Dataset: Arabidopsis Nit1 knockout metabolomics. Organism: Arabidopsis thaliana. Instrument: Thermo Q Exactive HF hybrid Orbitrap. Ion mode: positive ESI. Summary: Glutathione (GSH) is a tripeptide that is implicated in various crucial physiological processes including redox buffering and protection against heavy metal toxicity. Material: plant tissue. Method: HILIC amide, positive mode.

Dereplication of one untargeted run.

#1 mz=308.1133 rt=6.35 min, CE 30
[308.1133,34%] precursor
[262.1077,31%] C14H16NO4+ loss of CH2O2
[244.0971,52%] C14H14NO3+ loss of CH2O2 + H2O
[226.0867,4%] C14H12NO2+ loss of CH6O4
[214.0863,5%] C13H12NO2+ loss of C2H6O4
[198.0917,4%] C13H12NO+
[172.0758,6%] C11H10NO+
[158.0602,8%] C10H8NO+
[130.0653,100%] C9H8N+
[118.0652,8%] C8H8N+
Annotation: Composition C15H18NO6+; not identified further.

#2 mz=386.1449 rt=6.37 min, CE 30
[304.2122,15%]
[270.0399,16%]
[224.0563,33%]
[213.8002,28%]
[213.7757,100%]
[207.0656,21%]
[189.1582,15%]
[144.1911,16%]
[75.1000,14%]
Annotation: Unknown.

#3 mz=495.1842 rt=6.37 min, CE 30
[495.1847,100%] precursor
[451.1942,32%] C21H32NaO9+ loss of CO2
[433.1848,2%] C21H30NaO8+ loss of CH2O3
[409.1838,10%] C19H30NaO8+ loss of C3H2O3
[289.0534,4%] C9H14NaO9+
[271.0433,4%] C9H12NaO8+
[247.1313,6%] C13H20NaO3+
[227.0537,1%] C8H12NaO6+
[55.0216,1%]
[55.0182,3%] C3H3O+
Annotation: Likely formula C22H32O11 ([M+Na]+, ion C22H32NaO11+).

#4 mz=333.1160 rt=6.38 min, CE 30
[333.1158,100%] precursor
[315.1057,10%] C12H20NaO8+ loss of H2O
[297.0439,1%]
[245.0635,8%] C8H14NaO7+ loss of C4H8O2
[213.1214,1%]
[167.0696,1%] C9H11O3+
Annotation: Composition C12H22NaO9+; not identified further.

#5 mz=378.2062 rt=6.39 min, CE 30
[378.2053,20%] precursor
[273.1630,4%] C13H25N2O2S+
[245.1680,3%]
[132.0843,100%] C6H14NS+
[84.0809,26%] C5H10N+
[61.0110,2%]
Annotation: Likely formula C16H31N3O5S ([M+H]+, ion C16H32N3O5S+).

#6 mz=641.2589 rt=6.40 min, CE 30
[597.2686,100%] C32H38N4NaO6+ loss of CO2
[474.1998,20%] C25H29N3NaO5+
[457.1961,9%]
[335.1367,61%] C18H20N2NaO3+
[334.1298,4%] C17H20NO6+
[311.1367,18%] C16H20N2NaO3+
[309.1211,4%]
[291.1471,6%] C17H20N2NaO+
[291.1103,9%] C16H16N2NaO2+
[188.0682,3%]
Annotation: Likely formula C33H38N4O8 ([M+Na]+, ion C33H38N4NaO8+). Another ion of the same compound would help confirm this.

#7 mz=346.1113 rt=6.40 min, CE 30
[346.1116,27%] precursor
[215.0034,2%]
[184.0582,100%] C6H11NNaO4+
[166.0477,3%]
Annotation: Likely formula C12H21NO9 ([M+Na]+, ion C12H21NNaO9+).

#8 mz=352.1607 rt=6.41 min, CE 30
[249.0612,22%] C9H13O8+
[231.0502,37%]
[159.0289,15%] C6H7O5+
[145.0497,75%] C6H9O4+
[127.0391,93%] C6H7O3+
[105.0184,100%] C3H5O4+
[97.0286,38%] C5H5O2+
[87.0078,18%] C3H3O3+
[85.0285,65%] C4H5O2+
[69.0700,84%] C5H9+
Annotation: Likely formula C14H22O9 ([M+NH4]+, ion C14H26NO9+).
Candidates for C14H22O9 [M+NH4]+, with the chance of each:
- CC(C)=CCOC1OC(COC(=O)CC(=O)O)C(O)C(O)C1O (in silico): 0.10
- C=CC(C)(C)OC1OC(COC(=O)CC(=O)O)C(O)C(O)C1O (in silico): 0.04
- other: 0.86
